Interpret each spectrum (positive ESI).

MsmsSpectrum(id=1, z="1+", prec_mz=217.0851, productMz=[95.0487,111.0437,133.0647,135.0802,147.0801,149.0594,155.0700,159.0802,159.1163,161.0594,161.0958,173.0805,173.0955,175.1114,189.0542,189.0907,189.1270,217.0859], ab=[55,112,95,108,248,526,317,367,77,764,347,218,55,364,237,999,213,801], label=["C6H7O+","C6H7O2+","C9H9O+","C9H11O+","C10H11O+","C9H9O2+","","C11H11O+","","C10H9O2+","C11H13O+","","C12H13O+","","C11H9O3+","C12H13O2+","","C13H13O3+ (precursor)"])
Annotation: The ion is C13H13O3+. RT 6.1 min.
Ranked candidates: 2-(4-ethoxybenzoyl)cyclopropane-1-carboxylic acid, CCOc1ccc(C(=O)C2CC2C(=O)O)cc1 as [M+H-H2O]+ 0.08 | 5-(4-ethoxyphenyl)furan-2-carbaldehyde, CCOc1ccc(-c2ccc(C=O)o2)cc1 as [M+H]+ 0.03 | none of these 0.89

MsmsSpectrum(id=2, z="1+", prec_mz=404.2055, productMz=[91.0538,99.0434,100.1121,105.0332,107.0488,111.0261,111.0439,113.0596,127.0399,129.0544,147.0649,177.0423,225.9841,229.9364,255.1193,337.2339], ab=[999,53,50,107,158,40,119,57,46,207,384,43,42,41,41,38], label=["C7H7+","C5H7O2+","","C7H5O+","C7H7O+","","C6H7O2+","C6H9O2+","","C6H9O3+","C6H11O4+","","","","",""])
Annotation: The ion is C22H30NO6+. RT 5.0 min.

MsmsSpectrum(id=3, z="1+", prec_mz=268.2257, productMz=[93.0694,95.0850,99.0801,107.0851,109.1008,121.1009,123.1164,125.0957,128.9532,135.1165,139.1115,141.0908,149.1322,205.1945,215.1789,233.1895,251.1999,268.2264], ab=[268,512,343,387,574,663,328,542,319,791,453,245,265,867,426,651,999,467], label=["C7H9+","C7H11+","C6H11O+","C8H11+","C8H13+","C9H13+","C9H15+","C8H13O+","","C10H15+","C9H15O+","C8H13O2+","C11H17+","C15H25+","C16H23+","C16H25O+","C16H27O2+","C16H30NO2+ (precursor)"])
Annotation: The ion is C16H30NO2+. RT 10.0 min.

MsmsSpectrum(id=4, z="1+", prec_mz=259.2043, productMz=[105.0697,119.0853,133.1009,135.0801,145.1011,147.1167,149.0595,157.1012,159.1166,161.1323,171.1166,173.1320,175.1479,185.1322,189.0910,231.2107,241.1948,259.2051], ab=[41,52,80,29,45,101,59,27,62,104,48,40,72,45,32,27,157,999], label=["C8H9+","C9H11+","C10H13+","C9H11O+","C11H13+","C11H15+","","C12H13+","C12H15+","C12H17+","C13H15+","C13H17+","C13H19+","C14H17+","","C17H27+","C18H25+","C18H27O+ (precursor)"])
Annotation: The ion is C18H27O+. RT 9.6 min.

MsmsSpectrum(id=5, z="1+", prec_mz=226.1791, productMz=[95.0852,97.1009,107.0853,111.0803,114.0913,121.1010,124.1119,138.1277,163.1481,173.1323,180.1746,181.1586,190.1592,191.1429,198.1852,208.1696,209.1535,226.1799], ab=[56,41,47,28,30,51,33,26,286,73,476,154,28,25,219,623,81,999], label=["C7H11+","C7H13+","C8H11+","C7H11O+","C6H12NO+","C9H13+","C8H14N+","C9H16N+","C12H19+","C13H17+","C12H22N+","C12H21O+","C13H20N+","","C12H24NO+","C13H22NO+","C13H21O2+","C13H24NO2+ (precursor)"])
Annotation: The ion is C13H24NO2+. RT 4.2 min.

MsmsSpectrum(id=6, z="1+", prec_mz=297.2885, productMz=[98.0961,99.0913,105.0332,112.0753,123.1166,140.1433,147.0805,155.1542,158.1539,169.1333,175.0753,183.1488,222.2222,224.2007,262.2243,279.2313,280.2352,297.2897], ab=[32,438,18,16,89,430,14,81,16,24,12,22,9,40,10,13,32,999], label=["C6H12N+","C5H11N2+","","","C9H15+","C9H18N+","","C9H19N2+","","C9H17N2O+","","C10H19N2O+","","C14H26NO+","","","","C18H37N2O+ (precursor)"])
Annotation: Ion C18H37N2O+, likely [M+H]+ of C18H36N2O; structure open. RT 9.4 min.
Ranked candidates for C18H36N2O [M+H]+: N-(2,2,6,6-tetramethylpiperidin-4-yl)nonanamide, CCCCCCCCC(=O)NC1CC(C)(C)NC(C)(C)C1 0.16 | CC1(C)CC(OC2CC(C)(C)NC(C)(C)C2)CC(C)(C)N1 0.14 | CC1(C)CCCC(C)(C)N1N1C(C)(C)CC(O)CC1(C)C 0.10 | none of these 0.60

MsmsSpectrum(id=7, z="1+", prec_mz=268.2255, productMz=[95.0851,99.0800,109.1008,113.0958,119.0853,121.1010,125.0958,135.1166,141.0908,153.1271,155.1062,167.1427,205.1946,215.1789,223.2053,233.1896,251.2000,268.2265], ab=[183,168,159,323,138,236,188,231,103,151,96,113,143,165,139,294,999,234], label=["C7H11+","C6H11O+","C8H13+","C7H13O+","C9H11+","C9H13+","C8H13O+","C10H15+","C8H13O2+","C10H17O+","C9H15O2+","C11H19O+","C15H25+","C16H23+","C15H27O+","C16H25O+","C16H27O2+","C16H30NO2+ (precursor)"])
Annotation: The ion is C16H30NO2+. RT 9.1 min.

MsmsSpectrum(id=8, z="1+", prec_mz=278.2465, productMz=[95.0852,109.1010,121.1011,123.1166,135.1167,137.1324,149.1324,151.1479,163.1481,173.1322,177.1636,187.1481,221.1171,222.1206,233.2264,243.2106,261.2209,278.2475], ab=[105,119,58,103,67,87,96,54,115,52,77,52,57,133,53,385,862,999], label=["C7H11+","C8H13+","C9H13+","C9H15+","C10H15+","C10H17+","C11H17+","C11H19+","C12H19+","","C13H21+","","","","C17H29+","C18H27+","C18H29O+","C18H32NO+ (precursor)"])
Annotation: The ion is C18H32NO+. RT 10.2 min.

MsmsSpectrum(id=9, z="1+", prec_mz=249.1111, productMz=[99.0437,121.0282,133.0647,135.0804,147.0803,149.0595,161.0594,161.0959,175.0752,175.1115,179.1066,189.0909,203.1065,205.0857,221.1171,231.1013,232.1690,249.1118], ab=[43,127,17,26,40,999,16,23,190,118,23,223,146,28,84,50,29,82], label=["C5H7O2+","C7H5O2+","","","","C9H9O2+","","","C11H11O2+","C12H15O+","","C12H13O2+","C13H15O2+","","C13H17O3+","C14H15O3+","","C14H17O4+ (precursor)"])
Annotation: The ion is C14H17O4+. RT 5.6 min.

MsmsSpectrum(id=10, z="1+", prec_mz=219.1006, productMz=[105.0444,135.0804,141.0005,145.0647,147.0804,149.0596,149.0959,163.0754,173.0603,173.0960,175.1116,177.0909,177.1271,191.0703,191.1066,201.0909,201.1272,219.1015], ab=[16,18,142,120,27,119,8,26,20,237,20,26,8,123,59,166,50,999], label=["","C9H11O+","","C10H9O+","C10H11O+","C9H9O2+","","C10H11O2+","C11H9O2+","C12H13O+","C12H15O+","C11H13O2+","","C11H11O3+","C12H15O2+","C13H13O2+","","C13H15O3+ (precursor)"])
Annotation: The ion is C13H15O3+. RT 6.3 min.

MsmsSpectrum(id=11, z="1+", prec_mz=402.1157, productMz=[111.0437,129.0541,183.1009,201.1117,202.1150,341.0675,384.2616,385.0909], ab=[17,15,18,38,16,21,13,999], label=["","","","","","","","C20H17O8+"])
Annotation: Tentative composition C20H20NO8+. RT 8.4 min.

MsmsSpectrum(id=12, z="1+", prec_mz=217.1064, productMz=[111.0436,142.8474,148.1007,155.0701,170.1876,172.8357,173.0803,175.9839,199.0960,217.1065], ab=[105,14,15,346,14,13,301,25,45,999], label=["C6H7O2+","","","C8H11O3+","","","C8H13O4+","","C10H15O4+","C10H17O5+ (precursor)"])
Annotation: Formula C10H16O5 ([M+H]+), rings plus double bonds: 3. No structure assigned. RT 2.4 min.

MsmsSpectrum(id=13, z="1+", prec_mz=235.1319, productMz=[95.0487,95.0850,113.0594,123.0801,128.9532,135.0803,147.0802,149.0594,151.0753,161.0957,175.1115,179.0700,189.0906,189.1270,193.0200,217.1220,217.1947,235.1324], ab=[88,25,75,53,41,29,37,240,35,51,33,398,82,320,36,999,75,542], label=["C6H7O+","","C6H9O2+","C8H11O+","","","","C9H9O2+","","C11H13O+","","C10H11O3+","C12H13O2+","C13H17O+","","C14H17O2+","","C14H19O3+ (precursor)"])
Annotation: Ion C14H19O3+, likely [M+H]+ of C14H18O3; structure open. RT 8.6 min.
Ranked candidates for C14H18O3 [M+H]+: CCOc1ccc(C2(C(=O)O)CC2(C)C)cc1 0.06 | 3-(4-ethoxyphenyl)-4-methylpent-2-enoic acid, CCOc1ccc(C(=CC(=O)O)C(C)C)cc1 0.04 | none of these 0.90

MsmsSpectrum(id=14, z="1+", prec_mz=333.1903, productMz=[249.1343,259.1185,277.1283,315.1810,333.1915], ab=[103,125,17,541,999], label=["C12H17N4O2+","C13H15N4O2+","","C17H23N4O2+","C17H25N4O3+ (precursor)"])
Annotation: Ion C17H25N4O3+, likely [M+H]+ of C17H24N4O3; structure open. RT 6.3 min.
Ranked candidates for C17H24N4O3 [M+H]+: CN(C)c1cc2c(cc1NC(=O)C(C)(C)C)n(C)c(=O)c(=O)n2C 0.13 | CC(C)c1cnc2c(c1NC(=O)C(C)(C)C)c(=O)n(C)c(=O)n2C 0.07 | CCCc1cnc2c(c1NC(=O)C(C)(C)C)c(=O)n(C)c(=O)n2C 0.05 | none of these 0.75

MsmsSpectrum(id=15, z="1+", prec_mz=392.2525, productMz=[207.1126,224.1392,290.1856,308.1964,374.2433,392.2539], ab=[61,31,19,999,430,216], label=["C11H15N2O2+","","","C16H26N3O3+","C21H32N3O3+","C21H34N3O4+ (precursor)"])
Annotation: Ion C21H34N3O4+, likely [M+H]+ of C21H33N3O4; structure open. RT 10.0 min.
Ranked candidates for C21H33N3O4 [M+H]+: CC(C)(C)C(=O)Nc1cc(NC(=O)C(C)(C)C)c(O)c(NC(=O)C(C)(C)C)c1 (in silico) 0.04 | CC(C)CC(=O)Nc1cc(NC(=O)CC(C)C)c(O)c(NC(=O)CC(C)C)c1 (in silico) 0.04 | CCCCC(=O)Nc1cc(NC(=O)CCCC)c(O)c(NC(=O)CCCC)c1 (in silico) 0.03 | none of these 0.89

MsmsSpectrum(id=16, z="1+", prec_mz=226.1791, productMz=[95.0852,97.1008,107.0853,111.0802,114.0911,121.1011,124.1119,163.1481,173.1324,180.1746,181.1586,190.1589,191.1430,198.1852,208.1695,209.1169,209.1533,226.1799], ab=[58,39,50,28,32,58,37,325,85,508,168,35,27,221,639,36,77,999], label=["C7H11+","C7H13+","C8H11+","C7H11O+","C6H12NO+","C9H13+","C8H14N+","C12H19+","C13H17+","C12H22N+","C12H21O+","C13H20N+","C13H19O+","C12H24NO+","C13H22NO+","","C13H21O2+","C13H24NO2+ (precursor)"])
Annotation: The ion is C13H24NO2+. RT 3.1 min.

MsmsSpectrum(id=17, z="1+", prec_mz=296.2572, productMz=[95.0851,107.0852,109.1009,121.1010,123.1166,133.1010,135.1167,137.1323,139.1117,147.1166,149.1323,161.1323,233.2262,243.2106,251.2366,261.2208,279.2315,296.2577], ab=[271,103,218,333,118,71,263,96,72,118,149,165,168,203,73,522,999,187], label=["C7H11+","C8H11+","C8H13+","C9H13+","C9H15+","C10H13+","C10H15+","C10H17+","C9H15O+","C11H15+","C11H17+","C12H17+","C17H29+","C18H27+","C17H31O+","C18H29O+","C18H31O2+","C18H34NO2+ (precursor)"])
Annotation: The ion is C18H34NO2+. RT 10.5 min.

MsmsSpectrum(id=18, z="1+", prec_mz=418.2413, productMz=[101.0594,111.0438,129.0544,147.0651,183.1014,201.1118,255.1587,273.1696,311.1483,329.1592,383.2063,401.2162], ab=[58,214,295,40,229,999,79,17,54,93,22,230], label=["C5H9O2+","C6H7O2+","C6H9O3+","C6H11O4+","C10H15O3+","C10H17O4+","C14H23O4+","","","","","C20H33O8+"])
Annotation: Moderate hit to (AA-BD)2 cylic, O=C1CCCCC(=O)OCCCCOC(=O)CCCCC(=O)OCCCCO1; C20H32O8 as [M+NH4]+. The formula is firmer than the structure. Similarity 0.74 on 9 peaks. RT 6.9 min.

MsmsSpectrum(id=19, z="1+", prec_mz=358.1993, productMz=[121.1010,135.0803,135.1165,147.1167,149.1325,161.0959,161.1322,191.1065,215.1788,221.1534,235.1690,247.1687,248.1727,261.1845,275.1998,276.2032,281.1530,302.1859], ab=[15,56,23,17,23,181,21,999,25,21,18,40,20,30,17,15,25,113], label=["","C9H11O+","","","","C11H13O+","","C12H15O2+","","","","C16H23O2+","","","","","","C19H26O3+•"])
Annotation: The ion is C21H28NO4+. RT 9.4 min.

MsmsSpectrum(id=20, z="1+", prec_mz=258.1688, productMz=[106.9866,111.0801,113.0594,113.8521,130.9110,138.1288,146.1055,170.9032,177.1268,188.7899,188.9539,195.1377,205.1222,223.1322,223.1757,241.1442,251.7395], ab=[24,474,999,23,21,27,28,23,95,31,25,157,117,677,24,309,20], label=["","C7H11O+","C6H9O2+","","","","","","C12H17O+","","","C12H19O2+","C13H17O2+","C13H19O3+","","C13H21O4+",""])
Annotation: The ion is C13H24NO4+. RT 5.5 min.

MsmsSpectrum(id=21, z="1+", prec_mz=409.2789, productMz=[123.0414,123.0805,128.9532,140.1435,181.0833,185.1178,199.8055,221.1128,237.1097,277.1407,279.1562,292.2014,293.1737,321.2039,335.1833,349.1978,351.2117,392.2524], ab=[49,33,42,68,50,29,31,30,58,92,36,999,34,42,134,111,98,174], label=["","","","C9H18N+","","","","","","","","C16H26N3O2+","","","C17H25N3O4+•","C18H27N3O4+•","","C21H34N3O4+"])
Annotation: Tentative composition C21H37N4O4+. RT 6.3 min.
Ranked candidates for C21H36N4O4 [M+H]+: CCCCCCCCCC(=O)NC(Cc1cnc[nH]1)C(=O)NC(C(=O)O)C(C)C (in silico) 0.13 | none of these 0.87

MsmsSpectrum(id=22, z="1+", prec_mz=314.2160, productMz=[103.0749,123.0416,133.0856,136.0616,140.1432,147.1012,176.0882,177.1118,181.0830,182.0867,183.0626,184.0654,231.0562,253.1606,271.1703,272.1716,282.1670,297.1902], ab=[999,54,589,90,224,291,29,118,227,256,125,107,30,35,42,49,38,109], label=["C5H11O2+","","C6H13O3+","","","C7H15O3+","","","","","","","","","","","","C13H29O7+"])
Annotation: The ion is C13H32NO7+. RT 3.9 min.

MsmsSpectrum(id=23, z="1+", prec_mz=249.1108, productMz=[121.0279,135.0804,137.0959,149.0594,149.0956,161.0957,175.0751,175.1112,175.1478,189.0906,203.1065,203.1428,221.1169,231.1009,231.1371,231.1735,232.1691,249.1134], ab=[106,221,145,999,101,149,442,362,97,366,480,193,127,362,161,160,784,269], label=["C7H5O2+","C9H11O+","C9H13O+","C9H9O2+","C10H13O+","C11H13O+","C11H11O2+","C12H15O+","","C12H13O2+","C13H15O2+","","C13H17O3+","C14H15O3+","","","","C14H17O4+ (precursor)"])
Annotation: The ion is C14H17O4+. RT 6.7 min.

MsmsSpectrum(id=24, z="1+", prec_mz=249.1844, productMz=[109.1009,127.0752,135.0803,147.0804,149.0595,149.0960,151.0752,161.0959,163.1116,165.0908,175.1116,177.1272,179.1065,189.1272,193.1223,231.1379,231.1741,249.1844], ab=[67,124,248,39,49,114,135,31,47,30,215,31,34,49,117,71,91,999], label=["C8H13+","C7H11O2+","C9H11O+","C10H11O+","C9H9O2+","C10H13O+","C9H11O2+","C11H13O+","C11H15O+","C10H13O2+","C12H15O+","C12H17O+","C11H15O2+","C13H17O+","C12H17O2+","","C16H23O+","C16H25O2+ (precursor)"])
Annotation: Ion C16H25O2+, likely [M+H]+ of C16H24O2; structure open. RT 8.7 min.

MsmsSpectrum(id=25, z="1+", prec_mz=221.1164, productMz=[99.0437,133.0647,135.0804,142.9962,147.0804,149.0596,161.0960,161.1325,163.1115,175.0754,175.1116,179.1062,203.1067,203.1431,221.1170], ab=[999,14,17,10,29,23,20,11,19,33,107,18,97,15,236], label=["C5H7O2+","","","","","","","","","","C12H15O+","","C13H15O2+","","C13H17O3+ (precursor)"])
Annotation: Ion C13H17O3+, likely [M+H]+ of C13H16O3; structure open. RT 6.0 min.
Ranked candidates for C13H16O3 [M+H]+: 5-(4-ethoxyphenyl)-5-methyloxolan-2-one, CCOc1ccc(C2(C)CCC(=O)O2)cc1 0.10 | 1-(4-ethoxyphenyl)pentane-1,4-dione, CCOc1ccc(C(=O)CCC(C)=O)cc1 0.04 | none of these 0.86

MsmsSpectrum(id=26, z="1+", prec_mz=228.1948, productMz=[95.0851,97.1008,109.1009,111.0801,119.0853,123.1167,133.1010,135.1168,137.0959,147.1167,149.1324,151.1118,151.1481,175.1479,193.1585,210.1851,211.1690,228.1956], ab=[544,193,475,85,140,75,159,64,97,89,71,63,167,999,621,727,300,751], label=["C7H11+","C7H13+","C8H13+","C7H11O+","C9H11+","C9H15+","C10H13+","C10H15+","","C11H15+","C11H17+","C10H15O+","C11H19+","C13H19+","C13H21O+","C13H24NO+","C13H23O2+","C13H26NO2+ (precursor)"])
Annotation: The ion is C13H26NO2+. Class: Fatty Acyls. RT 6.7 min.

MsmsSpectrum(id=27, z="1+", prec_mz=344.2262, productMz=[131.0699,133.0856,140.0094,170.1181,177.1118,195.1226,208.7854,221.1380,227.8430,239.1476,241.2346,242.9432,260.2318,274.1889,278.2203,283.1740,327.2005,344.2217], ab=[16,999,10,14,254,17,12,24,11,46,19,11,14,12,12,56,279,25], label=["","C6H13O3+ from *CCOCCOCCO","","","C8H17O4+ from *CCOCCOCCOCCO","","","","","C10H23O6+ from *OCCOCCOCCOCCOCCO","","","","","","C12H27O7+ from *OCCOCCOCCOCCOCCOCCO","C14H31O8+",""])
Annotation: heptaethylene glycol, OCCOCCOCCOCCOCCOCCOCCO; C14H30O8, [M+NH4]+. No standard was run. RT 3.1 min.
Ranked candidates for C14H30O8 [M+NH4]+: heptaethylene glycol, OCCOCCOCCOCCOCCOCCOCCO 0.99 | none of these 0.01

MsmsSpectrum(id=28, z="1+", prec_mz=276.2308, productMz=[107.0853,119.0854,121.1011,133.1012,135.1167,147.1168,149.1325,159.1168,161.1325,163.1481,175.1481,177.1272,185.1324,217.1952,231.2107,241.1950,259.2056,276.2319], ab=[52,47,110,84,226,164,200,64,223,87,158,43,45,53,73,263,702,999], label=["C8H11+","C9H11+","C9H13+","C10H13+","C10H15+","C11H15+","C11H17+","C12H15+","C12H17+","C12H19+","C13H19+","C12H17O+","","C16H25+","C17H27+","C18H25+","C18H27O+","C18H30NO+ (precursor)"])
Annotation: The ion is C18H30NO+. RT 9.2 min.

MsmsSpectrum(id=29, z="1+", prec_mz=252.2310, productMz=[95.0852,109.1009,114.0911,117.0697,121.1010,123.1166,128.1069,133.1010,135.1166,137.1323,147.1167,151.1480,161.1324,193.1949,217.1949,220.1119,235.2054,252.2318], ab=[119,103,64,44,72,90,55,85,84,106,74,96,73,74,591,123,684,999], label=["C7H11+","C8H13+","C6H12NO+","C9H9+","C9H13+","C9H15+","C7H14NO+","C10H13+","C10H15+","C10H17+","","C11H19+","","C14H25+","C16H25+","","C16H27O+","C16H30NO+ (precursor)"])
Annotation: The ion is C16H30NO+. RT 9.4 min.

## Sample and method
Source: Homo sapiens
Acquired on: LTQ Orbitrap Velos
Preparation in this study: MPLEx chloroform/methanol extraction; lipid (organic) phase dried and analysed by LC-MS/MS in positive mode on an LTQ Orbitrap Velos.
Time: 12 hours
Method: lipidomics, positive mode
Treatment: mock infection
Material: Calu-3 2B4 cells
Data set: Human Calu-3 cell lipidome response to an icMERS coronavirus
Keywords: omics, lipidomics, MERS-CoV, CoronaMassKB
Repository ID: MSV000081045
